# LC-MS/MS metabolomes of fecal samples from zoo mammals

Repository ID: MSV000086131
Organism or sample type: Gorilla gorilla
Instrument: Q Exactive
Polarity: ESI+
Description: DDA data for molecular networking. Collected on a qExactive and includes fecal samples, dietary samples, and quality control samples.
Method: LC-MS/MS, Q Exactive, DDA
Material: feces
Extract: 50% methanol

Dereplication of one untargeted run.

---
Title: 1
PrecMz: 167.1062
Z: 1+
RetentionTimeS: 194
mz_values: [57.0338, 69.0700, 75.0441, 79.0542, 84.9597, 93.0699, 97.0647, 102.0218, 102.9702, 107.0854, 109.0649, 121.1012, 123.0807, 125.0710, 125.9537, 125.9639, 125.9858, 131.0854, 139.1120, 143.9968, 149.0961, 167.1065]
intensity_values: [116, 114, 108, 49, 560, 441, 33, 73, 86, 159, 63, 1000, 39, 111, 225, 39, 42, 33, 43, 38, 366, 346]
annotation: ["C3H5O+", "C5H9+", "C3H7O2+", "C6H7+", null, "C7H9+", null, null, null, "C8H11+", "C7H9O+", "C9H13+", null, null, null, null, null, null, "C9H15O+", null, "C10H13O+", "C10H15O2+ precursor"]
Call: Composition C10H15O2+; not identified further.
Ranked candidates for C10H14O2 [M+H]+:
  3,6-dimethyl-3a,4,7,7a-tetrahydro-3H-1-benzofuran-2-one, CC1=CCC2C(C1)OC(=O)C2C 0.20
  Nepetalactone, CC1=COC(=O)C2C(C)CCC12 0.04
  CC1=CCC2C(C)C(=O)OCC12 0.03
  none of these 0.73

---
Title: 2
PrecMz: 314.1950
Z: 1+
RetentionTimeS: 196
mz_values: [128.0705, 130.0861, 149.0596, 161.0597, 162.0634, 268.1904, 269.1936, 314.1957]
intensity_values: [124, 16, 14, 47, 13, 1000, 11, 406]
annotation: ["C6H10NO2+", null, null, "C10H9O2+", null, "C15H26NO3+", null, "C16H28NO5+ precursor"]
Call: C16H28NO5+; most likely C16H27NO5 as [M+H]+. No structure assigned.

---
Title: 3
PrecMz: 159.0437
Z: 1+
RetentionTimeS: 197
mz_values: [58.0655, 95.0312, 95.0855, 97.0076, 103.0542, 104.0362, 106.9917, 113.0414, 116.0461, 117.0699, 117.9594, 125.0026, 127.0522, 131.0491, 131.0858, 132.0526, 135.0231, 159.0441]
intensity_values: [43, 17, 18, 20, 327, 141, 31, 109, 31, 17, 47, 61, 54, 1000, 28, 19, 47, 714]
annotation: [null, null, null, null, "C8H7+", null, null, null, null, null, null, null, null, "C9H7O+", null, null, null, "C10H7O2+ precursor"]
Call: Composition C10H7O2+; not identified further.
Ranked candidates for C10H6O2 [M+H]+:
  1,4-Naphthoquinone, O=C1C=CC(=O)c2ccccc21 0.30
  1,2-Naphthoquinone, O=C1C=Cc2ccccc2C1=O 0.13
  3-methylideneindene-1,2-dione, C=C1C(=O)C(=O)c2ccccc21 0.04
  none of these 0.53

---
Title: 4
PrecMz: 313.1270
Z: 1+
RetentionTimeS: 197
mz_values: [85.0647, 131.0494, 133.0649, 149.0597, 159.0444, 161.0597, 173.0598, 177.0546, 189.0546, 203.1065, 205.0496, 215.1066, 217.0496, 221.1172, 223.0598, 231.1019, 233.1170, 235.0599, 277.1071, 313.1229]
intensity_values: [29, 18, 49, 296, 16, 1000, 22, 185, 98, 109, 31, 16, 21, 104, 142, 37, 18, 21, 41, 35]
annotation: [null, null, "C9H9O+", "C9H9O2+", null, "C10H9O2+", null, "C10H9O3+", null, "C13H15O2+", null, null, null, "C13H17O3+", "C11H11O5+", null, null, null, "C15H17O5+", null]
Call: C15H21O7+; most likely C15H20O7 as [M+H]+. No structure assigned.

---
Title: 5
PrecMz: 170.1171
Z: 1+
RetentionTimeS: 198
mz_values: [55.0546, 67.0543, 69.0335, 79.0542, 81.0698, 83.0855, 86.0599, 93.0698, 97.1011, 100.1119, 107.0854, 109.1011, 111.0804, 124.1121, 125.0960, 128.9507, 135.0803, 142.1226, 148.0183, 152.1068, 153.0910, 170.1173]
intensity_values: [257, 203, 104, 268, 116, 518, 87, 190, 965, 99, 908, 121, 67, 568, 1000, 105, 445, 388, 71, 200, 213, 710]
annotation: ["C4H7+", "C5H7+", "C4H5O+", "C6H7+", "C6H9+", "C6H11+", "C4H8NO+", "C7H9+", "C7H13+", "C6H14N+", "C8H11+", "C8H13+", "C7H11O+", "C8H14N+", "C8H13O+", null, "C9H11O+", "C8H16NO+", null, "C9H14NO+", "C9H13O2+", "C9H16NO2+ precursor"]
Call: Composition C9H16NO2+; not identified further.

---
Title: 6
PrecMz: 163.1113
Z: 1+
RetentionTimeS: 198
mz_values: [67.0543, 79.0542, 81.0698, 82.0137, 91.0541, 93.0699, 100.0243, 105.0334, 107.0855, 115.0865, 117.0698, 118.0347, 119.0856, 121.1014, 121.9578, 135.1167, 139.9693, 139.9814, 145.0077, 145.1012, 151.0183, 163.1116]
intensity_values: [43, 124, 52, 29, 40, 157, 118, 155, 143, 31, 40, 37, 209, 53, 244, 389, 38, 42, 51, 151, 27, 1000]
annotation: ["C5H7+", "C6H7+", "C6H9+", null, "C7H7+", "C7H9+", null, "C7H5O+", "C8H11+", null, "C9H9+", null, "C9H11+", "C9H13+", null, "C10H15+", null, null, null, "C11H13+", null, "C11H15O+ precursor"]
Call: Composition C11H15O+; not identified further. May be an in-source fragment.

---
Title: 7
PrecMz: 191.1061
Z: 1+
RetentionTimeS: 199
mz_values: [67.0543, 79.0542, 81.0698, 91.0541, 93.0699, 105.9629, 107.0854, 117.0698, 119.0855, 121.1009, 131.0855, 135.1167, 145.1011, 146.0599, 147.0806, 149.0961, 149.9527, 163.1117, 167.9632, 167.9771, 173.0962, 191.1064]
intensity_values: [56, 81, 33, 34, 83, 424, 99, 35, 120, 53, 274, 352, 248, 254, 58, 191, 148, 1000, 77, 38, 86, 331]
annotation: ["C5H7+", "C6H7+", null, null, "C7H9+", null, "C8H11+", null, "C9H11+", "C9H13+", "C10H11+", "C10H15+", "C11H13+", null, "C10H11O+", "C10H13O+", null, "C11H15O+", null, null, "C12H13O+", "C12H15O2+ precursor"]
Call: Composition C12H15O2+; not identified further.

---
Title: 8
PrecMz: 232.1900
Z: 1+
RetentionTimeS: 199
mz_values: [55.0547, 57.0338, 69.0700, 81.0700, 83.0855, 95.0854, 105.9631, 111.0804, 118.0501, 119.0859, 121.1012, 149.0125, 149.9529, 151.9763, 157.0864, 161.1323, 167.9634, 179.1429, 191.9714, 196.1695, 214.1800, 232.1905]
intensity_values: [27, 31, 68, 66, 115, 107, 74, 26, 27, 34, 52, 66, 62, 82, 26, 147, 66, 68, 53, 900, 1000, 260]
annotation: [null, null, "C5H9+", "C6H9+", "C6H11+", "C7H11+", null, null, null, null, "C9H13+", null, null, null, null, "C12H17+", null, "C12H19O+", null, "C12H22NO+", "C12H24NO2+", "C12H26NO3+ precursor"]
Call: C12H26NO3+; most likely C12H25NO3 as [M+H]+. No structure assigned.

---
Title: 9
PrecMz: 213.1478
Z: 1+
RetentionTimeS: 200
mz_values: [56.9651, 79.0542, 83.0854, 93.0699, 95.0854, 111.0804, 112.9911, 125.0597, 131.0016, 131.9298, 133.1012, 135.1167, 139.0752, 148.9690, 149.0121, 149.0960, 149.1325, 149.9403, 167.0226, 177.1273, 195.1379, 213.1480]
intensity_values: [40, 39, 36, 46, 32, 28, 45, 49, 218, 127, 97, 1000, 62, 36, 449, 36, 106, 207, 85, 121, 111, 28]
annotation: [null, null, null, "C7H9+", null, null, null, "C7H9O2+", null, null, "C10H13+", "C10H15+", "C8H11O2+", null, null, null, "C11H17+", null, null, "C12H17O+", "C12H19O2+", "C12H21O3+ precursor"]
Call: C12H21O3+; most likely C12H20O3 as [M+H]+. No structure assigned.
Ranked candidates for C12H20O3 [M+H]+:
  cucurbic acid, CCC=CCC1C(O)CCC1CC(=O)O 0.16
  none of these 0.84

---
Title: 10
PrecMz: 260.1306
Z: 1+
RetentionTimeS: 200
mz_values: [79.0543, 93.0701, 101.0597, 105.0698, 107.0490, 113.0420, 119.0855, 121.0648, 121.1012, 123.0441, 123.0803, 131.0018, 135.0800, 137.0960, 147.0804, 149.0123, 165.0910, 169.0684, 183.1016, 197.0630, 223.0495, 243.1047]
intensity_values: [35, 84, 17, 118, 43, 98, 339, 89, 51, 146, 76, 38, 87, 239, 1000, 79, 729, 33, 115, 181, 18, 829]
annotation: [null, "C7H9+", null, "C8H9+", "C7H7O+", "C6H9S+", "C9H11+", "C8H9O+", "C9H13+", "C7H7O2+", "C8H11O+", null, "C9H11O+", "C9H13O+", "C10H11O+", null, "C10H13O2+", null, "C10H15O3+", "C10H13O2S+", null, "C12H19O3S+"]
Call: Composition C12H22NO3S+; not identified further.

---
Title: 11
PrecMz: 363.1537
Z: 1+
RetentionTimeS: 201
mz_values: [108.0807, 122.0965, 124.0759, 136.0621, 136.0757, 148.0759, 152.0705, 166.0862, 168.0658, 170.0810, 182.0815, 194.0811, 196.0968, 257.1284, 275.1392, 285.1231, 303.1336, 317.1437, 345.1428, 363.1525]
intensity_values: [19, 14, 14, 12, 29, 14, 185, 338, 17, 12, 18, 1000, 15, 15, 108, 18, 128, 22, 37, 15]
annotation: [null, null, null, null, null, null, "C8H10NO2+", "C9H12NO2+", null, null, null, "C10H12NO3+", null, null, "C15H19N2O3+", null, "C16H19N2O4+", null, null, "C18H23N2O6+ precursor"]
Call: Ion formula probably C18H23N2O6+.

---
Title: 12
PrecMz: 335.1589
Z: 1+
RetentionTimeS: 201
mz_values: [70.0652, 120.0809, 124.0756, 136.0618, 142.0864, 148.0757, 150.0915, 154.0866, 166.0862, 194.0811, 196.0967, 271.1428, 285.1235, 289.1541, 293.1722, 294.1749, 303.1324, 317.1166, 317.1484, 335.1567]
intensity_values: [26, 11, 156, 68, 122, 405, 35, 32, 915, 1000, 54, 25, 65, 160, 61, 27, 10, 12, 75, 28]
annotation: [null, null, "C7H10NO+", null, "C7H12NO2+", "C9H10NO+", null, null, "C9H12NO2+", "C10H12NO3+", "C10H14NO3+", null, "C16H17N2O3+", "C16H21N2O3+", null, null, null, null, "C17H21N2O4+", "C17H23N2O5+ precursor"]
Call: Composition C17H23N2O5+; not identified further.
